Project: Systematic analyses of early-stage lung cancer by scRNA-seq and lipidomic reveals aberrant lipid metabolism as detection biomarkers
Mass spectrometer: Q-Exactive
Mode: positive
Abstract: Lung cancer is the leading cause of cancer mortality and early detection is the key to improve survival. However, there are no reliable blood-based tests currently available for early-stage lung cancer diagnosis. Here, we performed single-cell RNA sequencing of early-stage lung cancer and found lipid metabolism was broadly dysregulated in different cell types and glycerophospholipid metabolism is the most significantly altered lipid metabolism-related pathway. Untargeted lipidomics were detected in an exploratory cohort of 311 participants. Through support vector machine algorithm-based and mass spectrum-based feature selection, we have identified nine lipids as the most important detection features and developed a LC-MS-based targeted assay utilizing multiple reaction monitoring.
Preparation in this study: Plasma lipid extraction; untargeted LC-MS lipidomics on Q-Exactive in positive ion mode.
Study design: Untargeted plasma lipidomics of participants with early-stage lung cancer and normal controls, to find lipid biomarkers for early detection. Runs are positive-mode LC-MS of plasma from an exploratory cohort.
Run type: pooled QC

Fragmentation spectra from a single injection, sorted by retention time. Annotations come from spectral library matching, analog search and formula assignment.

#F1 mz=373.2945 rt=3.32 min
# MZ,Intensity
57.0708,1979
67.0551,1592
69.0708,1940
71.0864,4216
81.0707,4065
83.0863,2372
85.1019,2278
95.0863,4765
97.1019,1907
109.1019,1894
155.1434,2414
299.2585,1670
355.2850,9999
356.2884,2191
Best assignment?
Lipid MG 18:1;O (C21H40O5, [M+H]+); chains and positions are not fixed.
Peaks:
- 355.2850: C21H39O4+
- 299.2585: C18H35O3+
- 155.1434: C10H19O+
- 109.1019: C8H13+
- 97.1019: C7H13+
- 95.0863: C7H11+
- 85.1019: C6H13+
- 83.0863: C6H11+
- 81.0707: C6H9+
- 71.0864: C5H11+
- 69.0708: C5H9+
- 67.0551: C5H7+
- 57.0708: C4H9+

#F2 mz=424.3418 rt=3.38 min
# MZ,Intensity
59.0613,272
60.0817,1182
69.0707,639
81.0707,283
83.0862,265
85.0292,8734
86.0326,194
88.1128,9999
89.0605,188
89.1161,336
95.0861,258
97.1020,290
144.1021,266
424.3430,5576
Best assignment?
The ion is C25H46NO4+. Likely class: Fatty Acyls.
Peaks:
- 424.3430: C25H46NO4+ precursor
- 88.1128: C5H14N+
- 85.0292: C4H5O2+
- 69.0707: C5H9+
- 60.0817: C3H10N+

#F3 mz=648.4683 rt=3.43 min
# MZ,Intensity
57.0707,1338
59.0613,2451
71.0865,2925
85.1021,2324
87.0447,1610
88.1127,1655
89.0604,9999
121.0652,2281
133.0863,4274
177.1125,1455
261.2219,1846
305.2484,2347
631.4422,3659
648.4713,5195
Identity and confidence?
The ion is C34H66NO10+.
Peaks:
- 648.4713: C34H66NO10+ precursor
- 631.4422: C34H63O10+
- 305.2484: C20H33O2+
- 261.2219: C18H29O+
- 121.0652: C8H9O+
- 87.0447: C4H7O2+
- 85.1021: C6H13+
- 71.0865: C5H11+
- 57.0707: C4H9+

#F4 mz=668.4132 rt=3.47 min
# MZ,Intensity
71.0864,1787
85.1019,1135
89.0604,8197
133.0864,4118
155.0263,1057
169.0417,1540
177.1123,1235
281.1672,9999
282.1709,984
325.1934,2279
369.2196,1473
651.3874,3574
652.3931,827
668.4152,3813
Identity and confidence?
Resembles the [M+NH4]+ spectrum of Nonoxynol-9 (CCCCCCCCCc1ccc(OCCOCCOCCOCCOCCOCCOCCOCCOCCO)cc1, m/z 634.4525); the precursor differs by +Cl -H. Likely C33H59ClO10, observed as [M+NH4]+. Treat the relationship as a lead only.
Peaks:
- 668.4152: C33H63ClNO10+ precursor
- 651.3874: C33H60ClO10+
- 325.1934: C19H30ClO2+
- 281.1672: C17H26ClO+
- 177.1123: C8H17O4+
- 169.0417: C9H10ClO+
- 155.0263: C8H8ClO+
- 133.0864: C6H13O3+
- 89.0604: C4H9O2+
- 85.1019: C6H13+
- 71.0864: C5H11+

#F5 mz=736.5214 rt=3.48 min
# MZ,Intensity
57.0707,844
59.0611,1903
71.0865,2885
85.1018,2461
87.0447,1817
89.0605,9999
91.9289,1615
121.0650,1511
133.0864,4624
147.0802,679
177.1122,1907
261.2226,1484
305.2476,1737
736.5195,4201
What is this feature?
C38H74NO12+; most likely C38H70O12 as [M+NH4]+. No structure assigned.
Peaks:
- 736.5195: C38H74NO12+ precursor
- 305.2476: C20H33O2+
- 261.2226: C18H29O+
- 177.1122: C8H17O4+
- 147.0802: C10H11O+
- 133.0864: C6H13O3+
- 121.0650: C8H9O+
- 89.0605: C4H9O2+
- 87.0447: C4H7O2+
- 85.1018: C6H13+
- 71.0865: C5H11+
- 57.0707: C4H9+
Candidates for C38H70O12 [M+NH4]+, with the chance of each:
- CCCCCCCCCCc1ccc(OCCOCCOCCOCCOCCOCCOCCOCCOCCOCCOCCO)cc1 (in silico): 0.16
- none of these: 0.84

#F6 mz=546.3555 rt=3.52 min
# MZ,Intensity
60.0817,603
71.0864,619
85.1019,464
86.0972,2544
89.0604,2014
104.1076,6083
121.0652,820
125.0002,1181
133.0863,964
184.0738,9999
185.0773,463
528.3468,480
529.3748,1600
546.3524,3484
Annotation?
[M+H]+ of LPC 20:3, C28H52NO7P (rule-based lipid annotation). Double-bond position and branching are not determined.
Peaks:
- 546.3524: C28H53NO7P+ precursor
- 528.3468: C28H51NO6P+
- 184.0738: C5H15NO4P+
- 125.0002: C2H6O4P+
- 121.0652: C8H9O+
- 104.1076: C5H14NO+
- 86.0972: C5H12N+
- 85.1019: C6H13+
- 71.0864: C5H11+
- 60.0817: C3H10N+

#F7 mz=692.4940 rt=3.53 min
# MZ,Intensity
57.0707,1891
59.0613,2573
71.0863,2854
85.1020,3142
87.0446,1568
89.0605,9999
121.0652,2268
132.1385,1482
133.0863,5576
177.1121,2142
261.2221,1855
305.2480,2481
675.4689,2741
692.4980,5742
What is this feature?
The ion is C36H70NO11+.
Peaks:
- 692.4980: C36H70NO11+ precursor
- 675.4689: C36H67O11+
- 305.2480: C20H33O2+
- 261.2221: C18H29O+
- 177.1121: C8H17O4+
- 133.0863: C6H13O3+
- 121.0652: C8H9O+
- 89.0605: C4H9O2+
- 87.0446: C4H7O2+
- 85.1020: C6H13+
- 71.0863: C5H11+
- 57.0707: C4H9+

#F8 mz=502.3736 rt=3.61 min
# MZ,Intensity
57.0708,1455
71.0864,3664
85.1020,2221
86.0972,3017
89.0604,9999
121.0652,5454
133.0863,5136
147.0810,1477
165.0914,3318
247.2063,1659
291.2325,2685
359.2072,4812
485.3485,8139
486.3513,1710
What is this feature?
The ion is C27H52NO7+. Likely class: Benzene and substituted derivatives.
Peaks:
- 485.3485: C27H49O7+
- 359.2072: C18H31O7+
- 247.2063: C17H27O+
- 165.0914: C10H13O2+
- 147.0810: C10H11O+
- 121.0652: C8H9O+
- 85.1020: C6H13+
- 71.0864: C5H11+
- 57.0708: C4H9+

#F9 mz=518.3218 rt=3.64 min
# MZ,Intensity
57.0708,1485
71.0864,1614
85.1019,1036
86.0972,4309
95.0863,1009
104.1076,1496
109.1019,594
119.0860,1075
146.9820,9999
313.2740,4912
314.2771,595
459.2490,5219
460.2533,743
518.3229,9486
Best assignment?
C24H50NO7P, [M+Na]+: LPC 16:0 or an isomer (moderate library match).
Peaks:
- 518.3229: C24H50NNaO7P+ precursor
- 459.2490: C21H41NaO7P+
- 313.2740: C19H37O3+
- 146.9820: C2H5NaO4P+
- 119.0860: C9H11+
- 109.1019: C8H13+
- 104.1076: C5H14NO+
- 95.0863: C7H11+
- 86.0972: C5H12N+
- 85.1019: C6H13+
- 71.0864: C5H11+
- 57.0708: C4H9+

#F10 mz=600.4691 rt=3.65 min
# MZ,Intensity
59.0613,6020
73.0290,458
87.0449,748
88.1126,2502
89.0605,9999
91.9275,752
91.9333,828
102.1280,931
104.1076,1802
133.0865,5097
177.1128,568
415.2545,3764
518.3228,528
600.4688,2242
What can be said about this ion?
The ion is C30H66NO10+.
Peaks:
- 600.4688: C30H66NO10+ precursor
- 415.2545: C18H39O10+
- 177.1128: C8H17O4+
- 133.0865: C6H13O3+
- 89.0605: C4H9O2+
- 87.0449: C4H7O2+
- 73.0290: C3H5O2+

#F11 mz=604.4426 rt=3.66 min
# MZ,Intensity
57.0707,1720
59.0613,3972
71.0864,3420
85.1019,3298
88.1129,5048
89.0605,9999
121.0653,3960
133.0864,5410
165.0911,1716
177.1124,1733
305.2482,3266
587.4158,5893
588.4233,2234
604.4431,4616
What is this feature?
The ion is C32H62NO9+.
Peaks:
- 604.4431: C32H62NO9+ precursor
- 587.4158: C32H59O9+
- 305.2482: C20H33O2+
- 165.0911: C10H13O2+
- 121.0653: C8H9O+
- 85.1019: C6H13+
- 71.0864: C5H11+
- 57.0707: C4H9+

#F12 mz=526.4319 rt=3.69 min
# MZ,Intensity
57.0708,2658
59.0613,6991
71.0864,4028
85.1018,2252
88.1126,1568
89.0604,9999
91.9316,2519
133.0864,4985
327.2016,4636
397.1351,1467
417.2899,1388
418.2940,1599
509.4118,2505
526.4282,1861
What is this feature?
C27H60NO8+; most likely C27H56O8 as [M+NH4]+. No structure assigned.
Peaks:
- 327.2016: C14H31O8+
- 85.1018: C6H13+
- 71.0864: C5H11+
- 57.0708: C4H9+
Candidates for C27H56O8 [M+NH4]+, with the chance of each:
- CCCCCCCCCCCCCOCCOCCOCCOCCOCCOCCOCCO: 0.14
- CCCCCCCCCCCC(C)OCCOCCOCCOCCOCCOCCOCCO (in silico): 0.05
- none of these: 0.81

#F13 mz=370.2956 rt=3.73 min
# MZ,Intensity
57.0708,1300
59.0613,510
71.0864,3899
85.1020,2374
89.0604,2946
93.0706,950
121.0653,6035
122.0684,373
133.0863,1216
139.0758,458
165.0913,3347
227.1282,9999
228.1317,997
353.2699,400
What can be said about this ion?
C21H40NO4+; most likely C21H36O4 as [M+NH4]+. No structure assigned. Likely class: Phenol ethers.
Peaks:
- 353.2699: C21H37O4+
- 227.1282: C12H19O4+
- 165.0913: C10H13O2+
- 139.0758: C8H11O2+
- 121.0653: C8H9O+
- 93.0706: C7H9+
- 85.1020: C6H13+
- 71.0864: C5H11+
- 57.0708: C4H9+
Candidates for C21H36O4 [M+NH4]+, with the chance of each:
- CCCCCCC(C)(C)c1ccc(OCCOCCOCCO)cc1: 0.29
- none of these: 0.71

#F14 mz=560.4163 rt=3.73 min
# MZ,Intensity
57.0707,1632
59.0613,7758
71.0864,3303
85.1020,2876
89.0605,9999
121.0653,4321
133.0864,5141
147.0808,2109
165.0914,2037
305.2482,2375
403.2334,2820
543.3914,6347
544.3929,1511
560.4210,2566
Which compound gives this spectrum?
C30H58NO8+; most likely C30H54O8 as [M+NH4]+. No structure assigned.
Peaks:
- 560.4210: C30H58NO8+ precursor
- 543.3914: C30H55O8+
- 403.2334: C20H35O8+
- 305.2482: C20H33O2+
- 165.0914: C10H13O2+
- 147.0808: C10H11O+
- 121.0653: C8H9O+
- 85.1020: C6H13+
- 71.0864: C5H11+
- 57.0707: C4H9+

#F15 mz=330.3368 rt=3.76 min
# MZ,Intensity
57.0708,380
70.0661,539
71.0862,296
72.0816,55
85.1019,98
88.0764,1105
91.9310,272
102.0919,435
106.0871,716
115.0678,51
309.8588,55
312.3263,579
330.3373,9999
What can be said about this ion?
The ion is C20H44NO2+.
Peaks:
- 330.3373: C20H44NO2+ precursor
- 312.3263: C20H42NO+
- 85.1019: C6H13+
- 71.0862: C5H11+
- 57.0708: C4H9+

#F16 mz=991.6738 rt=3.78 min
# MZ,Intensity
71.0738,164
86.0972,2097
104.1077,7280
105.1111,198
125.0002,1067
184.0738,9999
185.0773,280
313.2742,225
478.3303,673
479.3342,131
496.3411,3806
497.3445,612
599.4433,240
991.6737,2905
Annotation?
The ion is C48H101N2O14P2+.
Peaks:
- 991.6737: C48H101N2O14P2+ precursor
- 496.3411: C24H51NO7P+
- 478.3303: C24H49NO6P+
- 184.0738: C5H15NO4P+
- 125.0002: C2H6O4P+
- 104.1077: C5H14NO+
- 86.0972: C5H12N+

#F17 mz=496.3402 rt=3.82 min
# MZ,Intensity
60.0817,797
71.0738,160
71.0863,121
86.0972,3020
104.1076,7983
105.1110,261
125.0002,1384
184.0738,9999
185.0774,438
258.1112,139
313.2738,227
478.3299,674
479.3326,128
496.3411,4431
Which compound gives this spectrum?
[M+H]+ of LPC 16:0, C24H50NO7P (rule-based lipid annotation).
Peaks:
- 496.3411: C24H51NO7P+ precursor
- 478.3299: C24H49NO6P+
- 184.0738: C5H15NO4P+
- 125.0002: C2H6O4P+
- 104.1076: C5H14NO+
- 86.0972: C5H12N+
- 60.0817: C3H10N+

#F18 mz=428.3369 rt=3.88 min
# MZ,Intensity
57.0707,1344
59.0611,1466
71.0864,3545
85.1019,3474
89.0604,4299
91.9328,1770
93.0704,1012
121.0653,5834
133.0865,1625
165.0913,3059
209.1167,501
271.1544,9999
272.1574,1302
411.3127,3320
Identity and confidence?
C24H46NO5+; most likely C24H42O5 as [M+NH4]+. No structure assigned.
Peaks:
- 411.3127: C24H43O5+
- 271.1544: C14H23O5+
- 165.0913: C10H13O2+
- 121.0653: C8H9O+
- 93.0704: C7H9+
- 85.1019: C6H13+
- 71.0864: C5H11+
- 57.0707: C4H9+

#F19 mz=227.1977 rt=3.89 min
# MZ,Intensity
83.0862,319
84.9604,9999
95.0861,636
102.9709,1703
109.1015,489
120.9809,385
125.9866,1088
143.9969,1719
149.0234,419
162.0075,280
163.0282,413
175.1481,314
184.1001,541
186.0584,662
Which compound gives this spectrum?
No confident match or formula.

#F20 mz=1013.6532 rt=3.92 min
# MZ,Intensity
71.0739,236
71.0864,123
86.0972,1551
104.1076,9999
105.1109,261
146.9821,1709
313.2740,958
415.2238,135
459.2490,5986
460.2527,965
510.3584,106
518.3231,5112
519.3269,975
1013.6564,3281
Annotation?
The ion is C48H100N2NaO14P2+. Likely class: Glycerophospholipids.
Peaks:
- 1013.6564: C48H100N2NaO14P2+ precursor
- 104.1076: C5H14NO+
- 86.0972: C5H12N+

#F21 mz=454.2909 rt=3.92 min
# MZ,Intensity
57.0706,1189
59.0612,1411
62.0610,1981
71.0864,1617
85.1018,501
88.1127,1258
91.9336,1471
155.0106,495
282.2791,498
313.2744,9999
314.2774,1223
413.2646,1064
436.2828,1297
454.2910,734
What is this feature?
Level 3: LPE 16:0 | C21H44NO7P | [M+H]+.
Peaks:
- 454.2910: C21H45NO7P+ precursor
- 436.2828: C21H43NO6P+
- 313.2744: C19H37O3+
- 282.2791: C18H36NO+
- 155.0106: C3H8O5P+
- 88.1127: C5H14N+
- 85.1018: C6H13+
- 71.0864: C5H11+
- 62.0610: C2H8NO+
- 57.0706: C4H9+

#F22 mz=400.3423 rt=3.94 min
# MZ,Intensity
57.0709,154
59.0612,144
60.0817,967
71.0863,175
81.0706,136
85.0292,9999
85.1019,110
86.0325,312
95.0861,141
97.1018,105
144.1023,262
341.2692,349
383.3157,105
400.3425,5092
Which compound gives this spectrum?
The ion is C23H46NO4+.
Peaks:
- 400.3425: C23H46NO4+ precursor
- 85.0292: C4H5O2+
- 60.0817: C3H10N+

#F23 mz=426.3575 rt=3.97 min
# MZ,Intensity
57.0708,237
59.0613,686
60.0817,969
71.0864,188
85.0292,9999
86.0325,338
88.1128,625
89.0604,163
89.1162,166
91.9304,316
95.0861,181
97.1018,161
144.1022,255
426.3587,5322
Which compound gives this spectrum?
The ion is C25H48NO4+.
Peaks:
- 426.3587: C25H48NO4+ precursor
- 88.1128: C5H14N+
- 85.0292: C4H5O2+
- 60.0817: C3H10N+

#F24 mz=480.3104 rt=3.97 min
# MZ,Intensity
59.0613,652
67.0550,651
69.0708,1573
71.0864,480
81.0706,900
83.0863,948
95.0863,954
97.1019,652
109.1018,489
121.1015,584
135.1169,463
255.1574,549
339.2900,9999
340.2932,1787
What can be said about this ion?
Level 3: LPE 18:1 | C23H46NO7P | [M+H]+.
Peaks:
- 339.2900: C21H39O3+
- 135.1169: C10H15+
- 121.1015: C9H13+
- 109.1018: C8H13+
- 97.1019: C7H13+
- 95.0863: C7H11+
- 83.0863: C6H11+
- 81.0706: C6H9+
- 71.0864: C5H11+
- 69.0708: C5H9+
- 67.0550: C5H7+

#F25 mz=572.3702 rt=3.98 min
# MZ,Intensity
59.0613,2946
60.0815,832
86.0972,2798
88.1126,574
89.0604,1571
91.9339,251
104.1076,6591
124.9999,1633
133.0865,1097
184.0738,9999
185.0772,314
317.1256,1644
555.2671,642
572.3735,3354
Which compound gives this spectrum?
[M+H]+ of LPC 22:4, C30H54NO7P (rule-based lipid annotation).
Peaks:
- 572.3735: C30H55NO7P+ precursor
- 184.0738: C5H15NO4P+
- 124.9999: C2H6O4P+
- 104.1076: C5H14NO+
- 88.1126: C5H14N+
- 86.0972: C5H12N+
- 60.0815: C3H10N+

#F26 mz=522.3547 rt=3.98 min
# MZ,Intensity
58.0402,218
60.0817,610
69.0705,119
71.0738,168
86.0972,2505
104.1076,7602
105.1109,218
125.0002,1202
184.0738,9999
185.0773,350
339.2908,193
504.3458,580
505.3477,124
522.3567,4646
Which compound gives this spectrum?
Lipid: LPC 18:1 (C26H52NO7P, [M+H]+).
Peaks:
- 522.3567: C26H53NO7P+ precursor
- 504.3458: C26H51NO6P+
- 184.0738: C5H15NO4P+
- 125.0002: C2H6O4P+
- 104.1076: C5H14NO+
- 86.0972: C5H12N+
- 60.0817: C3H10N+

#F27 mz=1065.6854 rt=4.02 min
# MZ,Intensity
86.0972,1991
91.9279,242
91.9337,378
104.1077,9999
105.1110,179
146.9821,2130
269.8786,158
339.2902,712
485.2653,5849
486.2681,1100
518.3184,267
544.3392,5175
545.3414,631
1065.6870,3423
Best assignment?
The ion is C52H104N2NaO14P2+.
Peaks:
- 1065.6870: C52H104N2NaO14P2+ precursor
- 104.1077: C5H14NO+
- 86.0972: C5H12N+

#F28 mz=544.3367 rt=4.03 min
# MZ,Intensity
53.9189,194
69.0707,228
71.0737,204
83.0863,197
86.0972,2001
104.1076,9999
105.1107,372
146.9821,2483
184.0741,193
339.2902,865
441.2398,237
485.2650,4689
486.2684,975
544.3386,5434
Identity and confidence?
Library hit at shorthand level: LPC 18:1 | C26H52NO7P | [M+Na]+. May be an in-source fragment of F27.
Peaks:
- 544.3386: C26H52NNaO7P+ precursor
- 485.2650: C23H43NaO7P+
- 441.2398: C21H39NaO6P+
- 146.9821: C2H5NaO4P+
- 104.1076: C5H14NO+
- 86.0972: C5H12N+
- 83.0863: C6H11+

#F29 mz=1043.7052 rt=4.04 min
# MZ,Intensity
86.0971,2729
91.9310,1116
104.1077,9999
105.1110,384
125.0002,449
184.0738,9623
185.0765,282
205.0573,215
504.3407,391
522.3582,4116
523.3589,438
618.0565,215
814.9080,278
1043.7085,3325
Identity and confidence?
The ion is C52H105N2O14P2+. Likely class: Glycerophospholipids.
Peaks:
- 1043.7085: C52H105N2O14P2+ precursor
- 184.0738: C5H15NO4P+
- 125.0002: C2H6O4P+
- 104.1077: C5H14NO+
- 86.0971: C5H12N+

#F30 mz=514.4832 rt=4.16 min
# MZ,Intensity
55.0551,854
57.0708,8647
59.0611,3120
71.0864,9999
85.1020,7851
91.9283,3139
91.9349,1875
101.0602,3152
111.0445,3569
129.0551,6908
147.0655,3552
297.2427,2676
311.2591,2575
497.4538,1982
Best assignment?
C31H64NO4+; most likely C31H60O4 as [M+NH4]+. No structure assigned.
Peaks:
- 147.0655: C6H11O4+
- 129.0551: C6H9O3+
- 111.0445: C6H7O2+
- 101.0602: C5H9O2+
- 85.1020: C6H13+
- 71.0864: C5H11+
- 57.0708: C4H9+
- 55.0551: C4H7+
Candidates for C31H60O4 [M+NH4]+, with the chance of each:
- 1-O-dodecyl 6-O-tridecyl hexanedioate, CCCCCCCCCCCCCOC(=O)CCCCC(=O)OCCCCCCCCCCCC: 0.11
- CC(C)CCCCCCCCCCOC(=O)CCCCC(=O)OCCCCCCCCCC(C)C (in silico): 0.04
- none of these: 0.85
